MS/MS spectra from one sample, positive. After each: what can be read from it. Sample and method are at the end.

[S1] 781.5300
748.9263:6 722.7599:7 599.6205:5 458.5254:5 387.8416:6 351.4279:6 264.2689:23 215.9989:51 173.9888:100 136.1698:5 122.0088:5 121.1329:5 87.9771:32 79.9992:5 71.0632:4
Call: Unknown. RT 11.1 min.

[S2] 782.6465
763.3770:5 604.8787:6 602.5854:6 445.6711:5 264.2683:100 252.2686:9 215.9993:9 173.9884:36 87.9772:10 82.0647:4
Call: Head-group and chain ions give hexosylceramide: HexCer 18:1;O2/22:1, C46H87NO8, [M+H]+. Double-bond positions are not determined. RT 11.0 min.
Peak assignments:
  m/z 602.5854 C40H76NO2+ (loss of C6H12O6)
  m/z 264.2683 C18H34N+
  m/z 252.2686 C17H34N+
  m/z 82.0647 C5H8N+

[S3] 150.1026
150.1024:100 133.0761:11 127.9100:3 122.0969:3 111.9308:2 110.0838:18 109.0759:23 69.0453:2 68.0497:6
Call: Composition C8H12N3+; not identified further. RT 11.2 min.
Peak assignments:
  m/z 150.1024 C8H12N3+ (precursor)
  m/z 133.0761 C8H9N2+ (loss of NH3)
  m/z 109.0759 C6H9N2+ (loss of C2H3N)
  m/z 69.0453 C3H5N2+ (loss of C5H7N)
  m/z 68.0497 C4H6N+ (loss of C4H6N2)

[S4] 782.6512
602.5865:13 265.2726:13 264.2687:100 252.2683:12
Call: HexCer 18:1;O2/22:1, C46H87NO8, [M+H]+; hexosylceramide by its class-specific fragments. RT 11.7 min.
Peak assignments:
  m/z 602.5865 C40H76NO2+ (loss of C6H12O6)
  m/z 264.2687 C18H34N+
  m/z 252.2683 C17H34N+

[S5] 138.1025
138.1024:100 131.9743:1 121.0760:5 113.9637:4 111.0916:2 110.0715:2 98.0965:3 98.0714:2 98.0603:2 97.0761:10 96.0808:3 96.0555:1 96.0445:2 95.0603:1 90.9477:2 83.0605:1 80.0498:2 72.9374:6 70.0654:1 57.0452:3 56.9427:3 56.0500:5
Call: Composition C7H12N3+; not identified further. RT 11.7 min.
Peak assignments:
  m/z 138.1024 C7H12N3+ (precursor)
  m/z 121.0760 C7H9N2+ (loss of NH3)
  m/z 111.0916 C6H11N2+ (loss of HCN)
  m/z 110.0715 C5H8N3+ (loss of C2H4)
  m/z 98.0965 C6H12N+ (loss of CN2)
  m/z 98.0714 C4H8N3+ (loss of C3H4)
  m/z 97.0761 C5H9N2+ (loss of C2H3N)
  m/z 96.0808 C6H10N+ (loss of CH2N2)
  m/z 96.0555 C4H6N3+ (loss of C3H6)
  m/z 95.0603 C5H7N2+ (loss of C2H5N)
  m/z 83.0605 C4H7N2+ (loss of C3H5N)
  m/z 80.0498 C5H6N+ (loss of C2H6N2)
  m/z 70.0654 C4H8N+ (loss of C3H4N2)
  m/z 57.0452 C2H5N2+ (loss of C5H7N)
  m/z 56.0500 C3H6N+ (loss of C4H6N2)

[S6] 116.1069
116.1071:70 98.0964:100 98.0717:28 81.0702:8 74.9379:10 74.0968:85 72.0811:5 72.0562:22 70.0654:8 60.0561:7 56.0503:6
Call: Composition C6H14NO+; not identified further. RT 11.6 min.
Peak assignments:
  m/z 116.1071 C6H14NO+ (precursor)
  m/z 98.0964 C6H12N+ (loss of H2O)
  m/z 81.0702 C6H9+ (loss of H2O + NH3)
  m/z 74.0968 C4H12N+ (loss of C2H2O)
  m/z 72.0811 C4H10N+ (loss of C2H4O)
  m/z 70.0654 C4H8N+ (loss of C2H6O)
  m/z 56.0503 C3H6N+ (loss of C3H8O)

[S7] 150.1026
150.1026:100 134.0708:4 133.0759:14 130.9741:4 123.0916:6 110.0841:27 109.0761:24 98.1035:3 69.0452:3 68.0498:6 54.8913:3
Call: Composition C8H12N3+; not identified further. RT 10.6 min.
Peak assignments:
  m/z 150.1026 C8H12N3+ (precursor)
  m/z 134.0708 C7H8N3+ (loss of CH4)
  m/z 133.0759 C8H9N2+ (loss of NH3)
  m/z 123.0916 C7H11N2+ (loss of HCN)
  m/z 109.0761 C6H9N2+ (loss of C2H3N)
  m/z 69.0452 C3H5N2+ (loss of C5H7N)
  m/z 68.0498 C4H6N+ (loss of C4H6N2)

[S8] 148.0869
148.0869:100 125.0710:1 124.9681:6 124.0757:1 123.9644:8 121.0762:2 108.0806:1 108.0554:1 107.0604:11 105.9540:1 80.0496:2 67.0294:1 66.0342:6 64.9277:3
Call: Composition C8H10N3+; not identified further. May be an in-source fragment. RT 11.8 min.
Peak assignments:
  m/z 148.0869 C8H10N3+ (precursor)
  m/z 121.0762 C7H9N2+ (loss of HCN)
  m/z 108.0806 C7H10N+ (loss of CN2)
  m/z 108.0554 C5H6N3+ (loss of C3H4)
  m/z 107.0604 C6H7N2+ (loss of C2H3N)
  m/z 80.0496 C5H6N+ (loss of C3H4N2)
  m/z 67.0294 C3H3N2+ (loss of C5H7N)
  m/z 66.0342 C4H4N+ (loss of C4H6N2)

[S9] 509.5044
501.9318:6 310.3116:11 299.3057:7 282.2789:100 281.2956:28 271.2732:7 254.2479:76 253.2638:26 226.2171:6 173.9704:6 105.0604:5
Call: Ion C32H65N2O2+, likely [M+H]+ of C32H64N2O2; structure open. RT 10.2 min.
Ranked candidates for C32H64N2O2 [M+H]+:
  N-[2-(tetradecanoylamino)ethyl]hexadecanamide, CCCCCCCCCCCCCCCC(=O)NCCNC(=O)CCCCCCCCCCCCC (0.50)
  other (0.50)
Peak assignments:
  m/z 310.3116 C20H40NO+ (loss of C12H25NO)
  m/z 299.3057 C18H39N2O+
  m/z 282.2789 C18H36NO+
  m/z 281.2956 C18H37N2+
  m/z 254.2479 C16H32NO+
  m/z 253.2638 C16H33N2+
  m/z 226.2171 C14H28NO+

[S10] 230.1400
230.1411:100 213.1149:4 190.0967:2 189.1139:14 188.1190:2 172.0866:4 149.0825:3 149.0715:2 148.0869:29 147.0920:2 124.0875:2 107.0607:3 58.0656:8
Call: Composition C12H16N5+; not identified further. RT 11.8 min.
Peak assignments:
  m/z 230.1411 C12H16N5+ (precursor)
  m/z 189.1139 C10H13N4+ (loss of C2H3N)
  m/z 188.1190 C11H14N3+ (loss of CH2N2)
  m/z 172.0866 C10H10N3+ (loss of C2H6N2)
  m/z 149.0825 C7H9N4+ (loss of C5H7N)
  m/z 148.0869 C8H10N3+ (loss of C4H6N2)
  m/z 147.0920 C9H11N2+ (loss of C3H5N3)
  m/z 124.0875 C6H10N3+ (loss of C6H6N2)
  m/z 107.0607 C6H7N2+ (loss of C6H9N3)
  m/z 58.0656 C3H8N+ (loss of C9H8N4)

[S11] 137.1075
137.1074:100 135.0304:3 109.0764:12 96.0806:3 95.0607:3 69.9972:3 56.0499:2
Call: Ion C8H13N2+, likely [M+H]+ of C8H12N2; structure open. RT 10.6 min.
Ranked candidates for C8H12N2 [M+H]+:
  2-ethyl-3,5-dimethylpyrazine, CCc1ncc(C)nc1C (0.46)
  2-cyclobutyl-1-methylimidazole, Cn1ccnc1C1CCC1 (0.04)
  other (0.50)
Peak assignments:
  m/z 137.1074 C8H13N2+ (precursor)
  m/z 109.0764 C6H9N2+ (loss of C2H4)
  m/z 96.0806 C6H10N+ (loss of C2H3N)
  m/z 95.0607 C5H7N2+ (loss of C3H6)
  m/z 56.0499 C3H6N+ (loss of C5H7N)

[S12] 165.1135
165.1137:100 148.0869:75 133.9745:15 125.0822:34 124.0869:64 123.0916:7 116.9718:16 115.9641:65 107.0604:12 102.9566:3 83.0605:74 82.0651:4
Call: Composition C8H13N4+; not identified further. RT 11.1 min.
Peak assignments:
  m/z 165.1137 C8H13N4+ (precursor)
  m/z 148.0869 C8H10N3+ (loss of NH3)
  m/z 125.0822 C5H9N4+ (loss of C3H4)
  m/z 124.0869 C6H10N3+ (loss of C2H3N)
  m/z 123.0916 C7H11N2+ (loss of CH2N2)
  m/z 107.0604 C6H7N2+ (loss of C2H6N2)
  m/z 83.0605 C4H7N2+ (loss of C4H6N2)
  m/z 82.0651 C5H8N+ (loss of C3H5N3)

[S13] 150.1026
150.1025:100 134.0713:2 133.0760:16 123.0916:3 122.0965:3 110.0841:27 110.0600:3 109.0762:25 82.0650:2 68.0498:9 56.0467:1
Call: Composition C8H12N3+; not identified further. RT 11.7 min.
Peak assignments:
  m/z 150.1025 C8H12N3+ (precursor)
  m/z 134.0713 C7H8N3+ (loss of CH4)
  m/z 133.0760 C8H9N2+ (loss of NH3)
  m/z 123.0916 C7H11N2+ (loss of HCN)
  m/z 109.0762 C6H9N2+ (loss of C2H3N)
  m/z 82.0650 C5H8N+ (loss of C3H4N2)
  m/z 68.0498 C4H6N+ (loss of C4H6N2)

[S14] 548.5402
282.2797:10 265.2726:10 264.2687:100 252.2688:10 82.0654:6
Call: ceramide; Cer 18:1;O2/18:0; C36H71NO3; [M+H-H2O]+. RT 10.8 min.
Peak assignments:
  m/z 282.2797 C18H36NO+
  m/z 264.2687 C18H34N+
  m/z 252.2688 C17H34N+
  m/z 82.0654 C5H8N+

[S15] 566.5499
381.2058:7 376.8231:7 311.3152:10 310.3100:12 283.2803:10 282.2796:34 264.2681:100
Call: Head-group and chain ions give ceramide: Cer 18:1;O2/18:0, C36H71NO3, [M+H]+. Double-bond positions are not determined. RT 10.9 min.
Peak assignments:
  m/z 310.3100 C20H40NO+
  m/z 282.2796 C18H36NO+
  m/z 264.2681 C18H34N+

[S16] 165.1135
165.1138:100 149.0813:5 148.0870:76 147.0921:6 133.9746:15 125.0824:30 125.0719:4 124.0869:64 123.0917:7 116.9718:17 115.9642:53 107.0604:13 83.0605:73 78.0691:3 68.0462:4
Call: Composition C8H13N4+; not identified further. RT 11.7 min.
Peak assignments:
  m/z 165.1138 C8H13N4+ (precursor)
  m/z 148.0870 C8H10N3+ (loss of NH3)
  m/z 125.0824 C5H9N4+ (loss of C3H4)
  m/z 124.0869 C6H10N3+ (loss of C2H3N)
  m/z 123.0917 C7H11N2+ (loss of CH2N2)
  m/z 107.0604 C6H7N2+ (loss of C2H6N2)
  m/z 83.0605 C4H7N2+ (loss of C4H6N2)

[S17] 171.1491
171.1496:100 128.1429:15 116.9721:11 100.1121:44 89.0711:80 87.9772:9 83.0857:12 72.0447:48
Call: Ion C9H19N2O+, likely [M+H]+ of C9H18N2O; structure open. RT 11.4 min.
Peak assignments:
  m/z 171.1496 C9H19N2O+ (precursor)
  m/z 128.1429 C8H18N+ (loss of HNCO)
  m/z 100.1121 C6H14N+ (loss of C3H5NO)
  m/z 89.0711 C3H9N2O+ (loss of C6H10)
  m/z 83.0857 C6H11+ (loss of C3H8N2O)
  m/z 72.0447 C3H6NO+ (loss of C6H13N)

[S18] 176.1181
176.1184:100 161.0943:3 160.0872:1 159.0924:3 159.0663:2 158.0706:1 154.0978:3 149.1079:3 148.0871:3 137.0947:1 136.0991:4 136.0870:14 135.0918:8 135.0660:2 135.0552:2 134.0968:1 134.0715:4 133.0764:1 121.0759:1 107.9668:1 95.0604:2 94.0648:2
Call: Composition C10H14N3+; not identified further. RT 11.7 min.
Peak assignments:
  m/z 176.1184 C10H14N3+ (precursor)
  m/z 161.0943 C9H11N3+•
  m/z 160.0872 C9H10N3+ (loss of CH4)
  m/z 159.0924 C10H11N2+ (loss of NH3)
  m/z 149.1079 C9H13N2+ (loss of HCN)
  m/z 148.0871 C8H10N3+ (loss of C2H4)
  m/z 136.0991 C8H12N2+•
  m/z 136.0870 C7H10N3+ (loss of C3H4)
  m/z 135.0918 C8H11N2+ (loss of C2H3N)
  m/z 134.0968 C9H12N+ (loss of CH2N2)
  m/z 134.0715 C7H8N3+ (loss of C3H6)
  m/z 133.0764 C8H9N2+ (loss of C2H5N)
  m/z 121.0759 C7H9N2+ (loss of C3H5N)
  m/z 95.0604 C5H7N2+ (loss of C5H7N)
  m/z 94.0648 C6H8N+ (loss of C4H6N2)

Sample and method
Source: Mus musculus
MS platform: Q Exactive
Preparation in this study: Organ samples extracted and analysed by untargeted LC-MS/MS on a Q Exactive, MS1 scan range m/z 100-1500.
Sample: sex: female; material: brain
Study: ABX 3D Mouse Plates 22-28
